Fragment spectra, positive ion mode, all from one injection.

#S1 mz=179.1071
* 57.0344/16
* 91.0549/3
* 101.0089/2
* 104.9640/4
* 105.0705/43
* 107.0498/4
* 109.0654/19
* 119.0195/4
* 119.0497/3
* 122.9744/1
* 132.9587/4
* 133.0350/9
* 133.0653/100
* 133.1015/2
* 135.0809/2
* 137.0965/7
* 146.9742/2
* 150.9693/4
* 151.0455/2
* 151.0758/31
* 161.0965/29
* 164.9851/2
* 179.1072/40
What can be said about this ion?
C11H15O2+; most likely C11H14O2 as [M+H]+. No structure assigned. Confidence 0.97. Observed at 748 s.
Peaks:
  57.0344 C3H5O+
  105.0705 C8H9+
  109.0654 C7H9O+
  133.0653 C9H9O+
  137.0965 C9H13O+
  151.0758 C9H11O2+
  161.0965 C11H13O+
  179.1072 precursor

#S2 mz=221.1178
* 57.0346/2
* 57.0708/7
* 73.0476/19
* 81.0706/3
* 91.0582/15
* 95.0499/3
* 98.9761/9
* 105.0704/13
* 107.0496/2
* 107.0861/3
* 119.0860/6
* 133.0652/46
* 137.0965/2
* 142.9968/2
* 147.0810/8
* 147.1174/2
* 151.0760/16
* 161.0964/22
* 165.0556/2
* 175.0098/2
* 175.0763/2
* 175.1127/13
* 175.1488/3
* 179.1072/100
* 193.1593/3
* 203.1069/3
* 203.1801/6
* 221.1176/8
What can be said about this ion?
The ion is C13H17O3+. Confidence 1.00. Observed at 749 s.
Peaks:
  57.0708 C4H9+
  105.0704 C8H9+
  119.0860 C9H11+
  133.0652 C9H9O+
  147.0810 C10H11O+
  151.0760 C9H11O2+
  161.0964 C11H13O+
  175.1127 C12H15O+
  179.1072 C11H15O2+
  221.1176 precursor

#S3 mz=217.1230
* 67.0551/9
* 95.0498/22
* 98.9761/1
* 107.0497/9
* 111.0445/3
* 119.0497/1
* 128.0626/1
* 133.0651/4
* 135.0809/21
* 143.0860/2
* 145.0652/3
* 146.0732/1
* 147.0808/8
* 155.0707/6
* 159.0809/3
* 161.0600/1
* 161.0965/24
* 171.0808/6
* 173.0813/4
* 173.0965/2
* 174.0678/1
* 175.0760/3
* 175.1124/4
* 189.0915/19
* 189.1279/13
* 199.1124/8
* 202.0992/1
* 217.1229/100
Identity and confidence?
The ion is C14H17O2+. Confidence 0.99. Observed at 778 s.
Peaks:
  67.0551 C5H7+
  95.0498 C6H7O+
  107.0497 C7H7O+
  111.0445 C6H7O2+
  119.0497 C8H7O+
  133.0651 C9H9O+
  135.0809 C9H11O+
  143.0860 C11H11+
  145.0652 C10H9O+
  147.0808 C10H11O+
  159.0809 C11H11O+
  161.0600 C10H9O2+
  161.0965 C11H13O+
  171.0808 C12H11O+
  173.0965 C12H13O+
  175.0760 C11H11O2+
  175.1124 C12H15O+
  189.0915 C12H13O2+
  189.1279 C13H17O+
  199.1124 C14H15O+
  217.1229 precursor

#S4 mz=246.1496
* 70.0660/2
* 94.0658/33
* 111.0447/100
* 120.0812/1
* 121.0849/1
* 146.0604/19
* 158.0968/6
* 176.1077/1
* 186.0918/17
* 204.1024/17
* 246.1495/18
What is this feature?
C15H20NO2+; most likely C15H19NO2 as [M+H]+. No structure assigned. Confidence 0.82. Observed at 784 s.
Peaks:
  94.0658 C6H8N+
  111.0447 C6H7O2+
  146.0604 C9H8NO+
  158.0968 C11H12N+
  186.0918 C12H12NO+
  204.1024 C12H14NO2+
  246.1495 precursor

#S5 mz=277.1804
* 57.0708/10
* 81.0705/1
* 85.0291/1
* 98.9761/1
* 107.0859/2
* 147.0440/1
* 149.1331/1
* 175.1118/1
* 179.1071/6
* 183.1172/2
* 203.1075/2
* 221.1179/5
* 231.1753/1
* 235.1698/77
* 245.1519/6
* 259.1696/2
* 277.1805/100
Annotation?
The ion is C17H25O3+. Confidence 0.99. Observed at 791 s.
Peaks:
  57.0708 C4H9+
  179.1071 C11H15O2+
  221.1179 C13H17O3+
  235.1698 C15H23O2+
  277.1805 precursor

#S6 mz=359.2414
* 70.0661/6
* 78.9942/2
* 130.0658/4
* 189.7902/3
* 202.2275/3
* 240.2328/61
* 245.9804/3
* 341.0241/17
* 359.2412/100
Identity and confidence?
Unassigned. Observed at 796 s.

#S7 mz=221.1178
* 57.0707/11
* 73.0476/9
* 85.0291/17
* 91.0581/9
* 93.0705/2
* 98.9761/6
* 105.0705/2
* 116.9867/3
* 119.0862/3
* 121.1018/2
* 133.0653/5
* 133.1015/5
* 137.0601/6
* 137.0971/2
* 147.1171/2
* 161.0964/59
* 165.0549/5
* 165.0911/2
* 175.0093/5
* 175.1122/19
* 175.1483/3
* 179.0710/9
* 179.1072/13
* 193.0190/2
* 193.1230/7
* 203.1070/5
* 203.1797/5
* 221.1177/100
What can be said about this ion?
The ion is C13H17O3+. Confidence 1.00. Observed at 797 s.
Peaks:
  57.0707 C4H9+
  85.0291 C4H5O2+
  119.0862 C9H11+
  133.0653 C9H9O+
  133.1015 C10H13+
  137.0601 C8H9O2+
  161.0964 C11H13O+
  165.0549 C9H9O3+
  175.1122 C12H15O+
  179.0710 C10H11O3+
  179.1072 C11H15O2+
  193.1230 C12H17O2+
  203.1070 C13H15O2+
  221.1177 precursor

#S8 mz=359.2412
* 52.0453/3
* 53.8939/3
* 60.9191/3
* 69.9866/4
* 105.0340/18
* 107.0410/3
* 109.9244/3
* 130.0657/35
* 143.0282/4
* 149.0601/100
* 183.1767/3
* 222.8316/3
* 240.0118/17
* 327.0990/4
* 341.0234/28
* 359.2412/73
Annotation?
No confident match or formula. Observed at 820 s.

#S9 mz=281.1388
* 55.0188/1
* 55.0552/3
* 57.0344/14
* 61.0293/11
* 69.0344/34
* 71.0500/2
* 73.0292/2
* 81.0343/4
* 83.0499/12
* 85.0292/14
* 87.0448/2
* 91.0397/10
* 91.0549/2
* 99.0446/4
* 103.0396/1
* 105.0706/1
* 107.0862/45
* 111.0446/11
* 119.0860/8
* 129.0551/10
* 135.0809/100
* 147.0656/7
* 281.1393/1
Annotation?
The ion is C15H21O5+. Confidence 1.00. Observed at 820 s.
Candidates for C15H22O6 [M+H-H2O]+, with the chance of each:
  0.27 Cc1ccc(C2OC(CO)C(O)C(C(O)CO)O2)cc1C
  0.09 Cc1ccc(C2OCC(O)C(C(O)C(O)CO)O2)cc1C
  0.07 Cc1ccc(C2OCC(O)C(C(O)C(O)CO)O2)c(C)c1
  0.57 none of these
Peaks:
  57.0344 C3H5O+
  61.0293 C2H5O2+
  69.0344 C4H5O+
  81.0343 C5H5O+
  83.0499 C5H7O+
  85.0292 C4H5O2+
  91.0397 C3H7O3+
  107.0862 C8H11+
  111.0446 C6H7O2+
  119.0860 C9H11+
  129.0551 C6H9O3+
  135.0809 C9H11O+
  147.0656 C6H11O4+
  281.1393 precursor

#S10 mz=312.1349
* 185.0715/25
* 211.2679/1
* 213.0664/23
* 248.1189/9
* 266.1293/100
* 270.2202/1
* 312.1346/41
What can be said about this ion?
C17H18N3O3+; most likely C17H17N3O3 as [M+H]+. No structure assigned. Confidence 1.00. Observed at 827 s.
Candidates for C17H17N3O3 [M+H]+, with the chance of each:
  0.31 CC(C)C(NC(=O)c1cc2c(cn1)[nH]c1ccccc12)C(=O)O
  0.09 CC(C)C(NC(=O)c1nccc2c1[nH]c1ccccc12)C(=O)O (in silico)
  0.60 none of these
Peaks:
  185.0715 C11H9N2O+
  213.0664 C12H9N2O2+
  248.1189 C16H14N3+
  266.1293 C16H16N3O+
  312.1346 precursor

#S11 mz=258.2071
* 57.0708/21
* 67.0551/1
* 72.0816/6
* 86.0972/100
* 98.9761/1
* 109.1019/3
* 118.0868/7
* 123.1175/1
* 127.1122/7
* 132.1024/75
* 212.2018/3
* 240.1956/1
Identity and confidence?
[M+H]+ of Leu-C8:0 (C14H27NO3); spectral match. CCCCCCCC(=O)NC(CC(C)C)C(=O)O Regioisomers cannot be ruled out by MS2. Observed at 828 s.
Peaks:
  57.0708 C4H9+
  67.0551 C5H7+
  86.0972 C5H12N+
  109.1019 C8H13+
  127.1122 C8H15O+
  132.1024 C6H14NO2+
  212.2018 C13H26NO+

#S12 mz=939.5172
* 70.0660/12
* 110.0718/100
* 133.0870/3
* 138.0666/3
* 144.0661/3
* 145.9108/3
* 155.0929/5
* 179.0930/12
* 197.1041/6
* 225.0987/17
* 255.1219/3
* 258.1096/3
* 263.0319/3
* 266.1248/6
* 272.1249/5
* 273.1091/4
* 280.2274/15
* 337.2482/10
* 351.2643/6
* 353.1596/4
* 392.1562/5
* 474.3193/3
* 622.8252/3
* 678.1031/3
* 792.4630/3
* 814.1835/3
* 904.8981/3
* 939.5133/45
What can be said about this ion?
Unassigned. Observed at 831 s.

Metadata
Organism: Bacillus simplex
MS platform: Q Exactive
Preparation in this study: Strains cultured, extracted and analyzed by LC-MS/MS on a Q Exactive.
Strain: TAGEM15-70-B13
Title: Tiny Earth JGI strains Batch 1
MassIVE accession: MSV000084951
